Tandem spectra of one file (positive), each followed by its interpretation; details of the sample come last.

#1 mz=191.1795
big peaks (>50%): 135.0806,135.1169 [C10H15+ (loss of C4H8)] | mid-size peaks (15-50%): 93.0700 [C7H9+ (loss of C7H14)],107.0856 [C8H11+ (loss of C6H12)],119.0856 [C9H11+ (loss of C5H12)],121.1013 [C9H13+ (loss of C5H10)],131.0856,149.1327 [C11H17+ (loss of C3H6)],173.1327,191.1795 [precursor] | small peaks (<15%): 55.0546 [C4H7+],57.0702 [C4H9+],59.0494,69.0700 [C5H9+],79.0543 [C6H7+],81.0700,83.0856 [C6H11+],91.0543 [C7H7+],95.0492,95.0856 [C7H11+ (loss of C7H12)],105.0700 [C8H9+ (loss of C6H14)],109.0649,109.1012 [C8H13+ (loss of C6H10)],117.0698,120.0935,123.0804,123.1169,133.1013 [C10H13+ (loss of C4H10)],137.0963,145.1013,147.1168 [C11H15+ (loss of C3H8)],148.1247,149.0963,163.1119,163.1479,173.0963
Interpretation: Composition C14H23+; not identified further. Elutes at 19.1 min.

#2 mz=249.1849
big peaks (>50%): 191.1431 [C13H19O+ (loss of C3H6O)],249.1850 [precursor] | mid-size peaks (15-50%): 133.1013 [C10H13+],173.1326 [C13H17+ (loss of C3H8O2)],189.1275 [C13H17O+ (loss of C3H8O)],189.1639 [C14H21+ (loss of C2H4O2)],205.1588 [C14H21O+ (loss of C2H4O)],207.1745 [C14H23O+ (loss of C2H2O)],231.1745 [C16H23O+ (loss of H2O)] | small peaks (<15%): 59.0494 [C3H7O+],93.0699 [C7H9+],95.0856 [C7H11+],107.0857 [C8H11+],109.1013 [C8H13+],111.0805 [C7H11O+],119.0856 [C9H11+],121.1013 [C9H13+],135.1169 [C10H15+],145.1012 [C11H13+],147.0806 [C10H11O+],147.1169 [C11H15+],149.0962 [C10H13O+],149.1328 [C11H17+],161.0962 [C11H13O+ (loss of C5H12O)],161.1325 [C12H17+ (loss of C4H8O2)],163.1118 [C11H15O+ (loss of C5H10O)],171.1169 [C13H15+ (loss of C3H10O2)],175.1118 [C12H15O+ (loss of C4H10O)],175.1482 [C13H19+ (loss of C3H6O2)],187.1485 [C14H19+ (loss of C2H6O2)],189.0911,193.1224 [C12H17O2+ (loss of C4H8)],203.1796 [C15H23+ (loss of CH2O2)],207.1382 [C13H19O2+ (loss of C3H6)],213.1638 [C16H21+ (loss of 2 H2O)],217.1226
Interpretation: Composition C16H25O2+; not identified further. May be an in-source fragment. Elutes at 19.0 min.

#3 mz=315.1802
big peaks (>50%): 251.1279 [C14H19O4+ (loss of C2H8O2)] | mid-size peaks (15-50%): 137.0599 [C8H9O2+],223.1331 [C13H19O3+ (loss of C3H8O3)] | small peaks (<15%): 81.0700 [C6H9+],93.0699 [C7H9+],95.0855 [C7H11+],97.0648 [C6H9O+],107.0856 [C8H11+],109.0648 [C7H9O+],109.1012 [C8H13+],113.0234 [C5H5O3+],119.0855 [C9H11+],131.0857 [C10H11+],133.1013 [C10H13+],135.1169 [C10H15+],139.0392 [C7H7O3+],145.1013 [C11H13+],151.1480 [C11H19+],157.1014 [C12H13+],163.1118 [C11H15O+],173.0962 [C12H13O+],191.1066,191.1795 [C14H23+],201.0911 [C13H13O2+],205.1223 [C13H17O2+],209.1901 [C14H25O+],219.1018 [C13H15O3+ (loss of C3H12O3)],219.1745 [C15H23O+ (loss of CH4O5)],233.1173 [C14H17O3+ (loss of C2H10O3)],237.1850 [C15H25O2+ (loss of CH2O4)],251.2007,255.1383,265.1437 [C15H21O4+ (loss of CH6O2)],265.1801,283.1537 [C15H23O5+ (loss of CH4O)],283.1901
Interpretation: Likely formula C16H26O6 ([M+H]+, ion C16H27O6+). Elutes at 19.0 min.

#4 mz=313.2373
big peaks (>50%): 107.0856 [C8H11+],109.1013 [C8H13+] | mid-size peaks (15-50%): 83.0855 [C6H11+],95.0855 [C7H11+],115.0754 [C6H11O2+],121.1011 [C9H13+],123.1169 [C9H15+],125.0962 [C8H13O+],135.1169 [C10H15+],143.1069 [C8H15O2+],149.1326 [C11H17+],151.1482 [C11H19+],153.0912 [C9H13O2+],171.1017 [C9H15O3+],191.1794 [C14H23+],221.1176,231.2107 [C17H27+ (loss of CH6O4)],263.1646,277.2166 [C18H29O2+ (loss of 2 H2O)],295.1698,295.2264 [C18H31O3+ (loss of H2O)] | small peaks (<15%): 81.0699 [C6H9+],119.0857 [C9H11+],123.0807 [C8H11O+],127.1117 [C8H15O+],133.1013 [C10H13+],137.1327 [C10H17+],147.1171 [C11H15+],149.0964 [C10H13O+],161.0964 [C11H13O+],203.1069,203.1432,221.1542,249.2214 [C17H29O+ (loss of CH2O2 + H2O)],253.1222,267.2322 [C17H31O2+ (loss of CH2O2)]
Interpretation: Likely formula C18H32O4 ([M+H]+, ion C18H33O4+). Elutes at 19.0 min.

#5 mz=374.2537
big peaks (>50%): 247.1695 [C16H23O2+],275.1643 [C17H23O3+ (loss of C2H13NO3)],293.1748 [C17H25O4+ (loss of C2H11NO2)],307.1906 [C18H27O4+ (loss of CH9NO2)] | mid-size peaks (15-50%): 115.0391 [C5H7O3+],187.1483 [C14H19+],225.1849 [C14H25O2+],229.1588 [C16H21O+],257.1539 [C17H21O2+],261.1854 [C17H25O2+],325.2018 [C18H29O5+ (loss of CH7NO)] | small peaks (<15%): 81.0700 [C6H9+],95.0857 [C7H11+],107.0857 [C8H11+],111.0442 [C6H7O2+],119.0858 [C9H11+],125.0965 [C8H13O+],145.1012 [C11H13+],149.0965 [C10H13O+],149.1326 [C11H17+],153.0911 [C9H13O2+],161.0966 [C11H13O+],165.0913 [C10H13O2+],175.0968 [C8H15O4+],175.1485 [C13H19+],193.1591 [C13H21O+],201.1640 [C15H21+],211.1483 [C16H19+],217.0972,223.0965,237.1489,279.1952 [C17H27O3+ (loss of C2H9NO3)],289.1804 [C18H25O3+ (loss of CH11NO3)],304.1686,311.1850 [C17H27O5+ (loss of C2H9NO)],325.1658
Interpretation: Likely formula C19H32O6 ([M+NH4]+, ion C19H36NO6+). Elutes at 19.0 min.

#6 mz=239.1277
big peaks (>50%): 239.1278 [precursor] | mid-size peaks (15-50%): 133.1013 [C10H13+],161.0962 [C11H13O+ (loss of C2H6O3)],179.1067 [C11H15O2+ (loss of C2H4O2)],207.1017 [C12H15O3+ (loss of CH4O)] | small peaks (<15%): 81.0700 [C6H9+],85.0648 [C5H9O+],91.0543 [C7H7+],93.0699 [C7H9+],95.0855 [C7H11+],105.0700 [C8H9+],107.0492 [C7H7O+],107.0856 [C8H11+],109.0285 [C6H5O2+],113.0234,119.0857 [C9H11+],121.0649 [C8H9O+],121.1012 [C9H13+],123.0805 [C8H11O+],137.0962 [C9H13O+],141.0908,143.0857,147.1168 [C11H15+ (loss of C2H4O4)],151.1118 [C10H15O+ (loss of C3H4O3)],161.1324 [C12H17+ (loss of CH2O4)],165.0912 [C10H13O2+ (loss of C3H6O2)],165.1277 [C11H17O+ (loss of C2H2O3)],171.0804,179.1430,189.0910 [C12H13O2+ (loss of CH6O2)],189.1274,193.1226 [C12H17O2+ (loss of CH2O2)],193.1589,207.1380,221.1537,225.1124
Interpretation: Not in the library, but it fragments like Methyl jasmonate (CCC=CCC1C(=O)CCC1CC(=O)OC) offset by +13.9793 = +O -H2. (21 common, 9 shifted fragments) So [M+H]+ of C13H18O4. The link is tentative. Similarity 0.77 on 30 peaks. Elutes at 18.9 min.

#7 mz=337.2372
big peaks (>50%): 121.1012 [C9H13+],273.1850 [C18H25O2+ (loss of C2H8O2)],305.1745,305.2093 | mid-size peaks (15-50%): 81.0700 [C6H9+],93.0700 [C7H9+],95.0856 [C7H11+],107.0856 [C8H11+],109.1012 [C8H13+],119.0856 [C9H11+],131.0857 [C10H11+],133.1013 [C10H13+],135.0808 [C9H11O+],137.0962 [C9H13O+],145.1013 [C11H13+],147.1170 [C11H15+],149.0961 [C10H13O+],157.1011 [C12H13+],159.1171 [C12H15+],161.0961 [C11H13O+],163.1116 [C11H15O+],171.1169 [C13H15+],173.1325 [C13H17+],185.0962 [C13H13O+],189.1277 [C13H17O+],217.1226,231.1380,245.1178,245.1542,255.1747 [C18H23O+ (loss of C2H10O3)],259.1332,259.1692 [C17H23O2+ (loss of C3H10O2)],277.1432,287.1644,305.1376,319.1897
Interpretation: Likely formula C20H32O4 ([M+H]+, ion C20H33O4+). Elutes at 18.9 min.

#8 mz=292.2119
big peaks (>50%): 137.0962 [C9H13O+],179.1068 [C11H15O2+],211.1331 [C12H19O3+ (loss of C2H11NO2)],228.1596 [C12H22NO3+ (loss of C2H8O2)],243.1593 [C13H23O4+ (loss of CH7NO)] | mid-size peaks (15-50%): 109.1013 [C8H13+],133.1013 [C10H13+],151.1117 [C10H15O+],161.0960 [C11H13O+],169.1224,196.1332 [C11H18NO2+ (loss of C3H12O3)],229.1437 [C12H21O4+ (loss of C2H9NO)] | small peaks (<15%): 67.0544 [C5H7+],81.0699 [C6H9+],91.0542 [C7H7+],93.0698 [C7H9+],95.0492 [C6H7O+],95.0857,105.0700 [C8H9+],107.0855 [C8H11+],119.0856 [C9H11+],123.1168 [C9H15+],125.0961 [C8H13O+],135.1169,157.1224 [C9H17O2+],159.1169,165.1274,178.1231 [C11H16NO+],193.1225 [C12H17O2+ (loss of C2H13NO3)],194.1175,219.1624,232.1426,242.1754 [C13H24NO3+ (loss of CH6O2)],243.1379,260.1644,274.1883
Interpretation: Composition C14H30NO5+; not identified further. Elutes at 19.1 min.

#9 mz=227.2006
big peaks (>50%): 95.0856 [C7H11+],109.1013 [C8H13+],121.1013 [C9H13+],123.1169 [C9H15+],135.1169,139.0755,149.1327 [C11H17+ (loss of C3H10O2)],151.1483 [C11H19+ (loss of C3H8O2)],153.0912,195.1381 | mid-size peaks (15-50%): 67.0544 [C5H7+],69.0700 [C5H9+],81.0700 [C6H9+],83.0856 [C6H11+],93.0700 [C7H9+],97.1014 [C7H13+],107.0856 [C8H11+],125.0599,125.0962 [C8H13O+],153.1276 [C10H17O+ (loss of C4H10O)],163.1482 [C12H19+ (loss of C2H8O2)],167.1069,167.1433 [C11H19O+ (loss of C3H8O)],177.1275,181.1588 [C12H21O+ (loss of C2H6O)],191.1796 [C14H23+ (loss of 2 H2O)],209.1537 | small peaks (<15%): 55.0546 [C4H7+],71.0856 [C5H11+],85.0649 [C5H9O+],97.0650 [C6H9O+],111.0442,111.0806 [C7H11O+],139.1119 [C9H15O+ (loss of C5H12O)],141.0911 [C8H13O2+ (loss of C6H14)],227.2004 [precursor]
Interpretation: Likely formula C14H26O2 ([M+H]+, ion C14H27O2+). Elutes at 19.1 min.

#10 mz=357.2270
big peaks (>50%): 229.1587 [C16H21O+],247.1695 [C16H23O2+] | mid-size peaks (15-50%): 107.0856 [C8H11+],119.0856 [C9H11+],133.1013 [C10H13+],135.0806 [C9H11O+],153.0913 [C9H13O2+],161.0957 [C11H13O+],187.1481 [C14H19+],211.1486 [C16H19+],257.1535 [C17H21O2+],261.1849 [C17H25O2+ (loss of C2H8O4)],275.1646 [C17H23O3+ (loss of C2H10O3)],293.1746 [C17H25O4+ (loss of C2H8O2)] | small peaks (<15%): 81.0699 [C6H9+],93.0699 [C7H9+],95.0857 [C7H11+],109.0649 [C7H9O+],109.1012 [C8H13+],111.0442 [C6H7O2+],115.0389 [C5H7O3+],121.1012 [C9H13+],123.0804 [C8H11O+],131.0856 [C10H11+],145.1012 [C11H13+],147.1168 [C11H15+],149.0962 [C10H13O+],159.0803 [C11H11O+],165.0910 [C10H13O2+],187.1117 [C13H15O+],271.1699 [C18H23O2+ (loss of CH10O4)],289.1798 [C18H25O3+ (loss of CH8O3)],297.1483,307.1471,307.1900 [C18H27O4+ (loss of CH6O2)],325.1419
Interpretation: Likely formula C19H32O6 ([M+H]+, ion C19H33O6+). Elutes at 19.0 min.

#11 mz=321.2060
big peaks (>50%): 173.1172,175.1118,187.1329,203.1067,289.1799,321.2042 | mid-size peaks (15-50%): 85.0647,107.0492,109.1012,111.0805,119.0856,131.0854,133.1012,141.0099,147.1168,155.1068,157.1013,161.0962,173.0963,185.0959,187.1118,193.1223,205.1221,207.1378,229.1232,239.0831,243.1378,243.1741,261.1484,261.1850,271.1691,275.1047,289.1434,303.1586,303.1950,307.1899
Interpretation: No annotation. Elutes at 19.0 min.

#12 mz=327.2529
big peaks (>50%): 98.9843,113.0961 [C7H13O+],277.1801,277.2165 [C18H29O2+ (loss of CH6O2)],295.2267 [C18H31O3+ (loss of CH4O)] | mid-size peaks (15-50%): 81.0699 [C6H9+],85.1012 [C6H13+],93.0701 [C7H9+],95.0856 [C7H11+],107.0857 [C8H11+],109.1014 [C8H13+],121.1013 [C9H13+],125.0961 [C8H13O+],133.1012 [C10H13+],135.1168 [C10H15+],137.0963 [C9H13O+],139.1120 [C9H15O+],147.1168 [C11H15+],149.0964 [C10H13O+],155.1066 [C9H15O2+],165.1275 [C11H17O+],167.1068 [C10H15O2+],174.9920,183.1375 [C11H19O2+],203.1069,207.1384,221.1176,235.1335,249.1851 [C16H25O2+ (loss of C3H10O2)],259.1697,263.1280,267.1379,295.1540,295.1909,309.1697,309.2423 [C19H33O3+ (loss of H2O)]
Interpretation: Likely formula C19H34O4 ([M+H]+, ion C19H35O4+). Elutes at 19.0 min.

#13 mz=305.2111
big peaks (>50%): 273.1850 [C18H25O2+ (loss of CH4O)] | mid-size peaks (15-50%): 119.0856 [C9H11+],131.0857 [C10H11+],161.0962 [C11H13O+],245.1902 [C17H25O+ (loss of C2H4O2)],305.2104 [precursor] | small peaks (<15%): 81.0700,93.0700 [C7H9+],95.0855,105.0700 [C8H9+],107.0856 [C8H11+],121.1013 [C9H13+],133.1013 [C10H13+],135.0805 [C9H11O+],143.0857 [C11H11+],145.1012 [C11H13+],147.0805 [C10H11O+],147.1171 [C11H15+],149.0963 [C10H13O+],157.1014 [C12H13+],159.1170 [C12H15+],163.1117,171.1169 [C13H15+],173.1324,175.1119 [C12H15O+],185.1324,189.1277,199.1481,213.1278,227.1436,227.1799,231.1381,245.1537 [C16H21O2+ (loss of C3H8O)],255.1743 [C18H23O+ (loss of CH6O2)],273.1506,287.1643
Interpretation: Composition C19H29O3+; not identified further. Elutes at 19.0 min.

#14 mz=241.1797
big peaks (>50%): 123.1169 [C9H15+],209.1537 [C13H21O2+ (loss of CH4O)] | mid-size peaks (15-50%): 163.1482 [C12H19+ (loss of C2H6O3)],191.1431 [C13H19O+ (loss of CH6O2)] | small peaks (<15%): 69.0700 [C5H9+],81.0699,85.0648,93.0700,95.0856 [C7H11+],99.0804,107.0855 [C8H11+],109.1013 [C8H13+],121.1012 [C9H13+],125.0962 [C8H13O+],131.0856,133.1013,135.0807,135.1169 [C10H15+],149.0963,149.1326 [C11H17+ (loss of C3H8O3)],151.1118,153.1277,163.1119,167.1432 [C11H19O+ (loss of C3H6O2)],173.1327 [C13H17+ (loss of CH8O3)],177.0912,181.1225 [C11H17O2+ (loss of C3H8O)],181.1588 [C12H21O+ (loss of C2H4O2)],191.1066,209.1174,223.1697,241.1802 [precursor]
Interpretation: Composition C14H25O3+; not identified further. Elutes at 18.9 min.

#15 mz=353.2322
big peaks (>50%): 289.1799 [C18H25O3+ (loss of C2H8O2)] | mid-size peaks (15-50%): 133.1013 [C10H13+],191.1066 [C12H15O2+],243.1746 [C17H23O+],261.1488,261.1852 [C17H25O2+ (loss of C3H8O3)],271.1694 [C18H23O2+ (loss of C2H10O3)],275.1644 [C17H23O3+ (loss of C3H10O2)],303.1962 [C19H27O3+ (loss of CH6O2)],321.1707,321.2063 [C19H29O4+ (loss of CH4O)] | small peaks (<15%): 81.0701 [C6H9+],107.0857 [C8H11+],119.0858 [C9H11+],145.1012 [C11H13+],147.0806 [C10H11O+],159.0807 [C11H11O+],159.1171 [C12H15+],161.0963 [C11H13O+],173.0965 [C12H13O+],173.1329 [C13H17+],194.0940,201.1277,205.1226 [C13H17O2+],215.1070,219.1384 [C14H19O2+],225.1642 [C17H21+],233.1536 [C15H21O2+],243.1382,247.1695 [C16H23O2+],253.1591 [C18H21O+],275.1999 [C18H27O2+ (loss of C2H6O3)],289.1437,293.1748 [C17H25O4+ (loss of C3H8O)],303.1588,307.1910 [C18H27O4+ (loss of C2H6O)]
Interpretation: Likely formula C20H32O5 ([M+H]+, ion C20H33O5+). Elutes at 19.0 min.

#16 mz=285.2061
big peaks (>50%): 253.1799 [C15H25O3+ (loss of CH4O)] | mid-size peaks (15-50%): 95.0856 [C7H11+],121.1013 [C9H13+],133.1012 [C10H13+],161.1325,217.1952,225.1850 [C14H25O2+ (loss of C2H4O2)],235.1696 [C15H23O2+ (loss of CH6O2)],235.2059,253.1438 | small peaks (<15%): 69.0700 [C5H9+],81.0699 [C6H9+],83.0855 [C6H11+],97.1012 [C7H13+],107.0855 [C8H11+],109.1014 [C8H13+],119.0856 [C9H11+],123.1171 [C9H15+],135.1169 [C10H15+],137.0963 [C9H13O+],137.1325 [C10H17+],147.1168 [C11H15+],151.1117 [C10H15O+],151.1483 [C11H19+],165.1273 [C11H17O+],175.1116,175.1478 [C13H19+],189.1638 [C14H21+ (loss of C2H8O4)],193.1226,207.1381 [C13H19O2+ (loss of C3H10O2)],221.1178,221.1535 [C14H21O2+ (loss of C2H8O2)],225.1278,249.1852 [C16H25O2+ (loss of 2 H2O)],267.1382,285.2045 [precursor]
Interpretation: Composition C16H29O4+; not identified further. Elutes at 19.1 min.

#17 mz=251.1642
big peaks (>50%): 219.1381 [C14H19O2+ (loss of CH4O)] | mid-size peaks (15-50%): 173.1326 [C13H17+ (loss of C2H6O3)] | small peaks (<15%): 119.0855 [C9H11+],131.0856 [C10H11+],145.1013 [C11H13+],147.1170 [C11H15+],149.0234,163.0754 [C10H11O2+ (loss of C5H12O)],191.1068 [C12H15O2+ (loss of C3H8O)],191.1430 [C13H19O+ (loss of C2H4O2)],251.1644 [precursor]
Interpretation: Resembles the [M+H]+ spectrum of Methyl jasmonate (CCC=CCC1C(=O)CCC1CC(=O)OC, m/z 225.1485); the precursor differs by +C2H2. 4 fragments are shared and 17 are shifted. So [M+H]+ of C15H22O3. The link is tentative. Elutes at 18.9 min.

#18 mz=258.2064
big peaks (>50%): 209.1537 [C13H21O2+ (loss of CH7NO)],244.1626 | mid-size peaks (15-50%): 123.1169 [C9H15+],162.1359,163.1482 [C12H19+ (loss of C2H9NO3)],191.1431 [C13H19O+ (loss of CH9NO2)],226.1802 [C13H24NO2+ (loss of CH4O)] | small peaks (<15%): 69.0701,81.0700 [C6H9+],95.0856 [C7H11+],107.0856 [C8H11+],109.1013 [C8H13+],113.0236,121.1013 [C9H13+],133.1012 [C10H13+],134.1046,135.1169,138.1362,149.0963,149.1324 [C11H17+],151.1121,162.0999,167.1432 [C11H19O+ (loss of C3H9NO2)],172.1204,173.1327 [C13H17+ (loss of CH11NO3)],177.0910,180.1101,180.1464,181.1224 [C11H17O2+ (loss of C3H11NO)],181.1587 [C12H21O+ (loss of C2H7NO2)],190.1309,208.1050,208.1414,209.1174,226.1521,241.1437
Interpretation: Likely formula C14H24O3 ([M+NH4]+, ion C14H28NO3+). Elutes at 18.9 min.

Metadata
Listed for the study as a whole: Synechococcus, environmental samples
Mass spectrometer: Q Exactive HF
Preparation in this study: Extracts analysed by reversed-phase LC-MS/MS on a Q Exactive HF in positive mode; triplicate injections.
Method: positive mode LC-MS/MS, Q Exactive HF
Dataset: DOM Interlab-LCMS 2021 - Lab24
Tags: InterLab Study, DOM
Accession: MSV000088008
